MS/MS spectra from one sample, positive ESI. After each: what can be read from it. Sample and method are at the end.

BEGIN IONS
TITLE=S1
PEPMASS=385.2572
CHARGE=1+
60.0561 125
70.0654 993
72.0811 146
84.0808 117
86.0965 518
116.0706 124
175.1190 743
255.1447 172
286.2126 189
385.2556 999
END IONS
C17H33N6O4+; most likely C17H32N6O4 as [M+H]+. No structure assigned. Class: Polypeptides. It comes off at 3.2 min.
Candidates for C17H32N6O4 [M+H]+, with the chance of each: leucylprolylarginine, CC(C)CC(N)C(=O)N1CCCC1C(=O)NC(CCCN=C(N)N)C(=O)O (0.18); Ile-Pro-Arg, CCC(C)C(N)C(=O)N1CCCC1C(=O)NC(CCCN=C(N)N)C(=O)O (0.12); none of these (0.70)
Annotated peaks: 70.0654: C4H8N+; 72.0811: C4H10N+; 84.0808: C5H10N+; 86.0965: C5H12N+; 116.0706: C5H10NO2+; 175.1190: C6H15N4O2+; 255.1447: C11H19N4O3+; 286.2126: C14H28N3O3+ (loss of C3H5N3O); 385.2556: C17H33N6O4+ (precursor)

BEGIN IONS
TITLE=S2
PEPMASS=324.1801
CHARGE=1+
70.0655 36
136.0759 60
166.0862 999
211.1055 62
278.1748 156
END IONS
C17H26NO5+; most likely C17H25NO5 as [M+H]+. No structure assigned. It comes off at 2.8 min.
Annotated peaks: 136.0759: C8H10NO+; 166.0862: C9H12NO2+; 278.1748: C16H24NO3+ (loss of CH2O2)

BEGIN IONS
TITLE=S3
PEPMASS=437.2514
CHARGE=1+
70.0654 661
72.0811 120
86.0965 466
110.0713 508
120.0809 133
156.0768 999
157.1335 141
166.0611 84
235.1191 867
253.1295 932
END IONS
C20H33N6O5+; most likely C20H32N6O5 as [M+H]+. No structure assigned. It comes off at 3.2 min.
Candidates for C20H32N6O5 [M+H]+, with the chance of each: CCC(C)C(NC(=O)C(C)N)C(=O)N1CCCC1C(=O)NC(Cc1cnc[nH]1)C(=O)O (in silico) (0.08); CC(C)CC(NC(=O)C(C)N)C(=O)N1CCCC1C(=O)NC(Cc1cnc[nH]1)C(=O)O (in silico) (0.07); none of these (0.85)
Annotated peaks: 70.0654: C4H8N+; 72.0811: C4H10N+; 86.0965: C5H12N+; 110.0713: C5H8N3+; 120.0809: C8H10N+; 156.0768: C6H10N3O2+; 157.1335: C8H17N2O+; 166.0611: C7H8N3O2+; 235.1191: C11H15N4O2+; 253.1295: C11H17N4O3+

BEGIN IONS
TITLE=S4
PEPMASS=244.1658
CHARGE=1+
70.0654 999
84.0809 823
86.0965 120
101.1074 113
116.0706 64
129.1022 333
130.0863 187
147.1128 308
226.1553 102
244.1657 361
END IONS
C11H22N3O3+; most likely C11H21N3O3 as [M+H]+. No structure assigned. Class: Carboxylic acids and derivatives. It comes off at 3.1 min.
Candidates for C11H21N3O3 [M+H]+, with the chance of each: Lysylproline, NCCCCC(N)C(=O)N1CCCC1C(=O)O (0.08); prolyllysine, NCCCCC(NC(=O)C1CCCN1)C(=O)O (0.08); none of these (0.84)
Annotated peaks: 70.0654: C4H8N+; 84.0809: C5H10N+; 86.0965: C5H12N+; 101.1074: C5H13N2+; 116.0706: C5H10NO2+; 129.1022: C6H13N2O+; 130.0863: C6H12NO2+; 147.1128: C6H15N2O2+ (loss of C5H7NO); 226.1553: C11H20N3O2+ (loss of H2O); 244.1657: C11H22N3O3+ (precursor)

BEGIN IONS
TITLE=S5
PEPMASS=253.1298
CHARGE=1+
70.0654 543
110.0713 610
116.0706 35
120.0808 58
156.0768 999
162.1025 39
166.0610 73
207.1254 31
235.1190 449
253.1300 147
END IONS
Ion formula C11H17N4O3+; adduct and structure open. Co-elutes with S3, which gives this ion as a fragment: possibly formed in the source. It comes off at 3.2 min.
Annotated peaks: 70.0654: C4H8N+; 110.0713: C5H8N3+; 120.0808: C8H10N+; 156.0768: C6H10N3O2+ (loss of C5H7NO); 166.0610: C7H8N3O2+ (loss of C4H9NO); 235.1190: C11H15N4O2+ (loss of H2O); 253.1300: C11H17N4O3+ (precursor)

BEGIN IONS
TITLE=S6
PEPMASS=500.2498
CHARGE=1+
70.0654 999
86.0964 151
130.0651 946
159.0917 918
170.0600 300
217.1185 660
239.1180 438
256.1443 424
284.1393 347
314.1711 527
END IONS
C25H34N5O6+; most likely C25H33N5O6 as [M+H]+. No structure assigned. It comes off at 2.8 min.
Candidates for C25H33N5O6 [M+H]+, with the chance of each: CC(O)C(NC(=O)C1CCCN1C(=O)C1CCCN1C(=O)C(N)Cc1c[nH]c2ccccc12)C(=O)O (in silico) (0.19); none of these (0.81)
Annotated peaks: 70.0654: C4H8N+; 86.0964: C5H12N+; 130.0651: C9H8N+; 159.0917: C10H11N2+; 170.0600: C11H8NO+; 217.1185: C9H17N2O4+; 239.1180: C15H15N2O+; 256.1443: C15H18N3O+; 284.1393: C16H18N3O2+; 314.1711: C14H24N3O5+

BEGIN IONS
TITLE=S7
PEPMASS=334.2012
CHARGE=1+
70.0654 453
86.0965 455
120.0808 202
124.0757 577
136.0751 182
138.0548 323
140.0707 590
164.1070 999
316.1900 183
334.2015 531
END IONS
Ion formula C19H28NO4+; adduct and structure open. It comes off at 2.9 min.
Annotated peaks: 70.0654: C4H8N+; 86.0965: C5H12N+; 120.0808: C8H10N+; 124.0757: C7H10NO+; 136.0751: C8H10NO+; 138.0548: C7H8NO2+; 140.0707: C7H10NO2+; 164.1070: C10H14NO+; 316.1900: C19H26NO3+ (loss of H2O); 334.2015: C19H28NO4+ (precursor)

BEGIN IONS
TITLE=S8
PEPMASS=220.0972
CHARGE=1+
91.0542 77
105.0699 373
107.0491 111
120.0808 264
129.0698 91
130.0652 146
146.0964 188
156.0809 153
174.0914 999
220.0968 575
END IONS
Ion formula C12H14NO3+; adduct and structure open. Class: Carboxylic acids and derivatives. It comes off at 2.9 min.
Annotated peaks: 91.0542: C7H7+; 105.0699: C8H9+; 107.0491: C7H7O+; 120.0808: C8H10N+; 129.0698: C10H9+ (loss of C2H5NO3); 130.0652: C9H8N+ (loss of C3H6O3); 146.0964: C10H12N+ (loss of C2H2O3); 156.0809: C11H10N+ (loss of CH2O2 + H2O); 174.0914: C11H12NO+ (loss of CH2O2); 220.0968: C12H14NO3+ (precursor)

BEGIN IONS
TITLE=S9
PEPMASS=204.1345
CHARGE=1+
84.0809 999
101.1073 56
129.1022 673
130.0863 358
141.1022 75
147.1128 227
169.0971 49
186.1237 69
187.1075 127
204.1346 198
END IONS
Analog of N2-Formyl Lysine (NCCCCC(NC=O)C(=O)O); mass difference +29.0265, +CH3N. Likely C8H17N3O3, observed as [M+H]+. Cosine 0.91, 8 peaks. It comes off at 3.1 min.
Annotated peaks: 84.0809: C5H10N+; 101.1073: C5H13N2+; 129.1022: C6H13N2O+ (loss of C2H5NO2); 130.0863: C6H12NO2+ (loss of C2H6N2O); 141.1022: C7H13N2O+ (loss of CH5NO2); 147.1128: C6H15N2O2+ (loss of C2H3NO); 169.0971: C8H13N2O2+ (loss of H2O + NH3); 186.1237: C8H16N3O2+ (loss of H2O); 187.1075: C8H15N2O3+ (loss of NH3); 204.1346: C8H18N3O3+ (precursor)

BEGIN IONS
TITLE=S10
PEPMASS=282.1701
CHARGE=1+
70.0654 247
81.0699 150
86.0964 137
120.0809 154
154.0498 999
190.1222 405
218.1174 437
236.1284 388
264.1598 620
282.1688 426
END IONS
Ion formula C15H24NO4+; adduct and structure open. It comes off at 2.8 min.
Annotated peaks: 70.0654: C4H8N+; 81.0699: C6H9+; 86.0964: C5H12N+; 120.0809: C8H10N+; 154.0498: C7H8NO3+; 190.1222: C12H16NO+ (loss of C3H8O3); 218.1174: C13H16NO2+ (loss of C2H8O2); 236.1284: C13H18NO3+ (loss of C2H6O); 264.1598: C15H22NO3+ (loss of H2O); 282.1688: C15H24NO4+ (precursor)

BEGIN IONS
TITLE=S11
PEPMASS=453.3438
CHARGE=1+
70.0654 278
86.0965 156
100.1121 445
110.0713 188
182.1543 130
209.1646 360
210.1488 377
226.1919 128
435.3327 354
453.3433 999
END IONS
Ion formula C24H45N4O4+; adduct and structure open. It comes off at 3.1 min.
Annotated peaks: 70.0654: C4H8N+; 86.0965: C5H12N+; 100.1121: C6H14N+; 110.0713: C5H8N3+; 182.1543: C11H20NO+; 209.1646: C12H21N2O+; 210.1488: C12H20NO2+; 226.1919: C12H24N3O+; 435.3327: C24H43N4O3+ (loss of H2O); 453.3433: C24H45N4O4+ (precursor)

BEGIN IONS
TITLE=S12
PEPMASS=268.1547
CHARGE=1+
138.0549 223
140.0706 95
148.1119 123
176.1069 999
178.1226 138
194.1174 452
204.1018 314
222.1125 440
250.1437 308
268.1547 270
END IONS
Ion formula C14H22NO4+; adduct and structure open. It comes off at 2.9 min.
Annotated peaks: 138.0549: C7H8NO2+; 140.0706: C7H10NO2+; 148.1119: C10H14N+; 176.1069: C11H14NO+ (loss of C3H8O3); 178.1226: C11H16NO+ (loss of C3H6O3); 194.1174: C11H16NO2+ (loss of C3H6O2); 204.1018: C12H14NO2+ (loss of C2H8O2); 222.1125: C12H16NO3+ (loss of C2H6O); 250.1437: C14H20NO3+ (loss of H2O); 268.1547: C14H22NO4+ (precursor)

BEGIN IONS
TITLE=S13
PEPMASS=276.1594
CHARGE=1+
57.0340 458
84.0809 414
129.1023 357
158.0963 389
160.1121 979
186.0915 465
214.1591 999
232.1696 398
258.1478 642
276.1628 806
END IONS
Not annotated. It comes off at 3.0 min.

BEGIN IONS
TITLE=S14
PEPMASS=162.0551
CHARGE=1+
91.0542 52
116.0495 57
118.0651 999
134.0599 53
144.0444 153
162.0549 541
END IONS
C9H7NO2, seen as [M+H]+. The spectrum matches Indole-3-carboxylic acid, O=C(O)c1c[nH]c2ccccc12 (MSI level 2). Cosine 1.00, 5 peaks. It comes off at 3.0 min.
Annotated peaks: 91.0542: C7H7+ (loss of C2HNO2); 116.0495: C8H6N+ (loss of CH2O2); 118.0651: C8H8N+ (loss of CO2); 134.0599: C8H8NO+ (loss of CO); 144.0444: C9H6NO+ (loss of H2O); 162.0549: C9H8NO2+ (precursor)

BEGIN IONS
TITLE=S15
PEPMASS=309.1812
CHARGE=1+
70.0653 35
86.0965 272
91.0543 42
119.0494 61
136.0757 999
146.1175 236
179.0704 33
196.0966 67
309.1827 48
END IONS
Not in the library, but it fragments like H-Tyr-Leu-OH (CC(C)CC(NC(=O)C(N)Cc1ccc(O)cc1)C(=O)O) offset by +14.0157 = +CH2. Formula C16H24N2O4, [M+H]+. Suggests one more CH2 (methylated form or homolog). Treat the relationship as a lead only. It comes off at 2.9 min.
Annotated peaks: 70.0653: C4H8N+; 86.0965: C5H12N+; 91.0543: C7H7+; 119.0494: C8H7O+; 136.0757: C8H10NO+; 146.1175: C7H16NO2+; 309.1827: C16H25N2O4+ (precursor)

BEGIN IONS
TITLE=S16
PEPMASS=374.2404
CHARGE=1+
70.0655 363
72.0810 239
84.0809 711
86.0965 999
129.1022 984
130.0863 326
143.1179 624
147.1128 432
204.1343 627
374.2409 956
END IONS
C16H32N5O5+; most likely C16H31N5O5 as [M+H]+. No structure assigned. Class: Polypeptides. It comes off at 3.1 min.
Candidates for C16H31N5O5 [M+H]+, with the chance of each: CC(C)CC(NC(=O)CN)C(=O)NCC(=O)NC(CCCCN)C(=O)O (in silico) (0.19); none of these (0.81)
Annotated peaks: 70.0655: C4H8N+; 72.0810: C4H10N+; 84.0809: C5H10N+; 86.0965: C5H12N+; 129.1022: C6H13N2O+; 130.0863: C6H12NO2+; 143.1179: C7H15N2O+; 147.1128: C6H15N2O2+; 204.1343: C8H18N3O3+; 374.2409: C16H32N5O5+ (precursor)

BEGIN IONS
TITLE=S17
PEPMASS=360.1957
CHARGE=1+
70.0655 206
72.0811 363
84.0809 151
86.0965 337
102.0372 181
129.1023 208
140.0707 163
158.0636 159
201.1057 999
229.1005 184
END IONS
C16H30N3O4S+; most likely C16H29N3O4S as [M+H]+. No structure assigned. It comes off at 3.2 min.
Annotated peaks: 70.0655: C4H8N+; 72.0811: C4H10N+; 84.0809: C5H10N+; 86.0965: C5H12N+; 102.0372: C4H8NS+; 129.1023: C6H13N2O+; 140.0707: C7H10NO2+; 158.0636: C7H12NOS+; 201.1057: C9H17N2OS+; 229.1005: C10H17N2O2S+

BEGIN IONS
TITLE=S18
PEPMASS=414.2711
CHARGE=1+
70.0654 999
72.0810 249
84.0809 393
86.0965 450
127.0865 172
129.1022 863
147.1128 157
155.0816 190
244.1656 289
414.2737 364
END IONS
C19H36N5O5+; most likely C19H35N5O5 as [M+H]+. No structure assigned. It comes off at 3.2 min.
Candidates for C19H35N5O5 [M+H]+, with the chance of each: CC(C)CC(N)C(=O)NCC(=O)N1CCCC1C(=O)NC(CCCCN)C(=O)O (in silico) (0.13); CCC(C)C(N)C(=O)NCC(=O)N1CCCC1C(=O)NC(CCCCN)C(=O)O (in silico) (0.06); none of these (0.81)
Annotated peaks: 70.0654: C4H8N+; 72.0810: C4H10N+; 84.0809: C5H10N+; 86.0965: C5H12N+; 127.0865: C6H11N2O+; 129.1022: C6H13N2O+; 147.1128: C6H15N2O2+; 155.0816: C7H11N2O2+; 244.1656: C11H22N3O3+; 414.2737: C19H36N5O5+ (precursor)

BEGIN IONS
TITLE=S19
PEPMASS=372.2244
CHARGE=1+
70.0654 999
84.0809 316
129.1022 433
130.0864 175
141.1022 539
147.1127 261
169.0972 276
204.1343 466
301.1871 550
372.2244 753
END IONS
C16H30N5O5+; most likely C16H29N5O5 as [M+H]+. No structure assigned. Class: Polypeptides. It comes off at 3.1 min.
Candidates for C16H29N5O5 [M+H]+, with the chance of each: CC(N)C(=O)N1CCCC1C(=O)NCC(=O)NC(CCCCN)C(=O)O (in silico) (0.23); none of these (0.77)
Annotated peaks: 70.0654: C4H8N+; 84.0809: C5H10N+; 129.1022: C6H13N2O+; 130.0864: C6H12NO2+; 141.1022: C7H13N2O+; 147.1127: C6H15N2O2+; 169.0972: C8H13N2O2+; 204.1343: C8H18N3O3+; 301.1871: C13H25N4O4+ (loss of C3H5NO); 372.2244: C16H30N5O5+ (precursor)

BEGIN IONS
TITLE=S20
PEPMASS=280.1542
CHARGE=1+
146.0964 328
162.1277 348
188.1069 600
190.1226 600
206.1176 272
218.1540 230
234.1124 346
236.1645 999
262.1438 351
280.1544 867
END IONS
Ion formula C15H22NO4+; adduct and structure open. It comes off at 3.1 min.
Annotated peaks: 146.0964: C10H12N+; 162.1277: C11H16N+; 188.1069: C12H14NO+ (loss of C3H8O3); 190.1226: C12H16NO+ (loss of C3H6O3); 206.1176: C12H16NO2+ (loss of C3H6O2); 218.1540: C14H20NO+ (loss of CH2O3); 234.1124: C13H16NO3+ (loss of C2H6O); 236.1645: C14H22NO2+ (loss of CO2); 262.1438: C15H20NO3+ (loss of H2O); 280.1544: C15H22NO4+ (precursor)

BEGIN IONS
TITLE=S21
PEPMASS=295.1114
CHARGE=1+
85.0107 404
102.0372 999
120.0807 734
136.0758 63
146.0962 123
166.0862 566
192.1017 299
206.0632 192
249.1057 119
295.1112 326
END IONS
C14H19N2O3S+; most likely C14H18N2O3S as [M+H]+. No structure assigned. It comes off at 2.8 min.
Annotated peaks: 85.0107: C4H5S+; 102.0372: C4H8NS+; 120.0807: C8H10N+; 136.0758: C8H10NO+; 146.0962: C10H12N+; 166.0862: C9H12NO2+; 192.1017: C11H14NO2+; 206.0632: C11H12NOS+ (loss of C3H7NO2); 249.1057: C13H17N2OS+ (loss of CH2O2); 295.1112: C14H19N2O3S+ (precursor)

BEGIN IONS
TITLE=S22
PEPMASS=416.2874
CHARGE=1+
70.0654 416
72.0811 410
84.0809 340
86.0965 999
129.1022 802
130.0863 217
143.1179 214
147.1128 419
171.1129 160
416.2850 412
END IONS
C19H38N5O5+; most likely C19H37N5O5 as [M+H]+. No structure assigned. It comes off at 3.2 min.
Annotated peaks: 70.0654: C4H8N+; 72.0811: C4H10N+; 84.0809: C5H10N+; 86.0965: C5H12N+; 129.1022: C6H13N2O+; 130.0863: C6H12NO2+; 143.1179: C7H15N2O+; 147.1128: C6H15N2O2+; 171.1129: C8H15N2O2+; 416.2850: C19H38N5O5+ (precursor)

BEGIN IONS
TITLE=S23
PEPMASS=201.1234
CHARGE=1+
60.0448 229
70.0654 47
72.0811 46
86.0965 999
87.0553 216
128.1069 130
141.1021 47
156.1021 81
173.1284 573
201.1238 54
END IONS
Ion formula C9H17N2O3+; adduct and structure open. It comes off at 2.8 min.
Annotated peaks: 60.0448: C2H6NO+; 70.0654: C4H8N+; 72.0811: C4H10N+; 86.0965: C5H12N+; 87.0553: C3H7N2O+; 128.1069: C7H14NO+ (loss of C2H3NO2); 141.1021: C7H13N2O+ (loss of C2H4O2); 156.1021: C8H14NO2+ (loss of CH3NO); 173.1284: C8H17N2O2+ (loss of CO); 201.1238: C9H17N2O3+ (precursor)

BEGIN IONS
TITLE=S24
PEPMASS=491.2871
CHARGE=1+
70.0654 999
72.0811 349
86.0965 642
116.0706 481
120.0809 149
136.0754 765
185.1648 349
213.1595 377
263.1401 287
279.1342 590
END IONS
C25H39N4O6+; most likely C25H38N4O6 as [M+H]+. No structure assigned. It comes off at 2.8 min.
Candidates for C25H38N4O6 [M+H]+, with the chance of each: CCC(C)C(N)C(=O)NC(C(=O)N1CCCC1C(=O)NC(Cc1ccc(O)cc1)C(=O)O)C(C)C (in silico) (0.08); CCC(C)C(NC(=O)C(N)C(C)C)C(=O)N1CCCC1C(=O)NC(Cc1ccc(O)cc1)C(=O)O (in silico) (0.03); none of these (0.89)
Annotated peaks: 70.0654: C4H8N+; 72.0811: C4H10N+; 86.0965: C5H12N+; 116.0706: C5H10NO2+; 120.0809: C8H10N+; 136.0754: C8H10NO+; 185.1648: C10H21N2O+; 213.1595: C11H21N2O2+; 279.1342: C14H19N2O4+

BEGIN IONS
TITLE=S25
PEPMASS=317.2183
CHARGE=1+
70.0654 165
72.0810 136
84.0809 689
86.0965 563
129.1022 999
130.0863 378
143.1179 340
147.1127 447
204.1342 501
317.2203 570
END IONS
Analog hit: isoleucylisoleucyllysine | CCC(C)C(N)C(=O)NC(C(=O)NC(CCCCN)C(=O)O)C(C)CC | [M+H]+ | delta -56.0626 | -C4H8. That gives C14H28N4O4 ([M+H]+). The formula is firmer than the structure. It comes off at 3.0 min.
Annotated peaks: 70.0654: C4H8N+; 72.0810: C4H10N+; 84.0809: C5H10N+; 86.0965: C5H12N+; 129.1022: C6H13N2O+; 130.0863: C6H12NO2+; 143.1179: C7H15N2O+; 147.1127: C6H15N2O2+; 204.1342: C8H18N3O3+; 317.2203: C14H29N4O4+ (precursor)

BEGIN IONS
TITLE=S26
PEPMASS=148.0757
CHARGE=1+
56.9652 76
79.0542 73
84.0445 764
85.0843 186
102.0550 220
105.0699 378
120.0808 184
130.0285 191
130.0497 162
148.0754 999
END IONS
C9H10NO+; most likely C9H9NO as [M+H]+. No structure assigned. It comes off at 2.9 min.
Candidates for C9H9NO [M+H]+, with the chance of each: 2,4a,5,5a-tetrahydro-1H-cyclopropa[f]isoindol-3-one, O=C1NCC2=CC3CC3C=C12 (0.13); 8,8a-dihydro-2H-isoquinolin-1-one, O=C1NC=CC2=CC=CCC12 (0.08); 7-isocyanato-5-methylcyclohepta-1,2,4-triene, CC1=CC=C=CC(N=C=O)C1 (0.08); none of these (0.71)
Annotated peaks: 79.0542: C6H7+ (loss of C3H3NO); 84.0445: C4H6NO+ (loss of C5H4); 105.0699: C8H9+ (loss of HNCO); 120.0808: C8H10N+ (loss of CO); 148.0754: C9H10NO+ (precursor)

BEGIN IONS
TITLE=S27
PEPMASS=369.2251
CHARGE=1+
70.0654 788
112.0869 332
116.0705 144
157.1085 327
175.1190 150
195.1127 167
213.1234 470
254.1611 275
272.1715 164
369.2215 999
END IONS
No annotation. It comes off at 3.1 min.

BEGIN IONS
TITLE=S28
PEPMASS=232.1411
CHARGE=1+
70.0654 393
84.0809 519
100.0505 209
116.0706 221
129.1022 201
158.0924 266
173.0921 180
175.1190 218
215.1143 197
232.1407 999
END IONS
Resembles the [M+H]+ spectrum of 2-(2-amino-5-carbamimidamidopentanamido)-3-methylpentanoic acid (CCC(C)C(NC(=O)C(N)CCCN=C(N)N)C(=O)O, m/z 288.2030); the precursor differs by -C4H8. That gives C8H17N5O3 ([M+H]+). The link is tentative. It comes off at 3.0 min.
Annotated peaks: 70.0654: C4H8N+; 84.0809: C5H10N+; 100.0505: C3H6N3O+; 116.0706: C5H10NO2+; 129.1022: C6H13N2O+; 158.0924: C6H12N3O2+ (loss of C2H6N2O); 173.0921: C7H13N2O3+ (loss of CH5N3); 175.1190: C6H15N4O2+ (loss of C2H3NO); 215.1143: C8H15N4O3+ (loss of NH3); 232.1407: C8H18N5O3+ (precursor)

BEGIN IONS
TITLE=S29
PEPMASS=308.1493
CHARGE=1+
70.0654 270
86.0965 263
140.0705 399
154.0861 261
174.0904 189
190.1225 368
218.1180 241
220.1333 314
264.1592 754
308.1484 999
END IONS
Ion formula C16H22NO5+; adduct and structure open. It comes off at 2.9 min.
Annotated peaks: 70.0654: C4H8N+; 86.0965: C5H12N+; 140.0705: C7H10NO2+; 154.0861: C8H12NO2+; 174.0904: C11H12NO+; 190.1225: C12H16NO+; 218.1180: C13H16NO2+ (loss of C3H6O3); 220.1333: C13H18NO2+ (loss of C3H4O3); 264.1592: C15H22NO3+ (loss of CO2); 308.1484: C16H22NO5+ (precursor)

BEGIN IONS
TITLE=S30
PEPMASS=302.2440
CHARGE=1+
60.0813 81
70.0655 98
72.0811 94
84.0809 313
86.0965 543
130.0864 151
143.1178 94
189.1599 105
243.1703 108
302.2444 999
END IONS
C15H32N3O3+; most likely C15H31N3O3 as [M+H]+. No structure assigned. It comes off at 3.1 min.
Candidates for C15H31N3O3 [M+H]+, with the chance of each: CCN(CC)CCCCC(NC(=O)C(N)C(C)C)C(=O)O (0.15); none of these (0.85)
Annotated peaks: 60.0813: C3H10N+; 70.0655: C4H8N+; 72.0811: C4H10N+; 84.0809: C5H10N+; 86.0965: C5H12N+; 130.0864: C6H12NO2+; 143.1178: C7H15N2O+; 189.1599: C9H21N2O2+; 243.1703: C12H23N2O3+ (loss of C3H9N); 302.2444: C15H32N3O3+ (precursor)

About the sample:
Source given for the study: environmental samples
Acquired on: Q Exactive
Method: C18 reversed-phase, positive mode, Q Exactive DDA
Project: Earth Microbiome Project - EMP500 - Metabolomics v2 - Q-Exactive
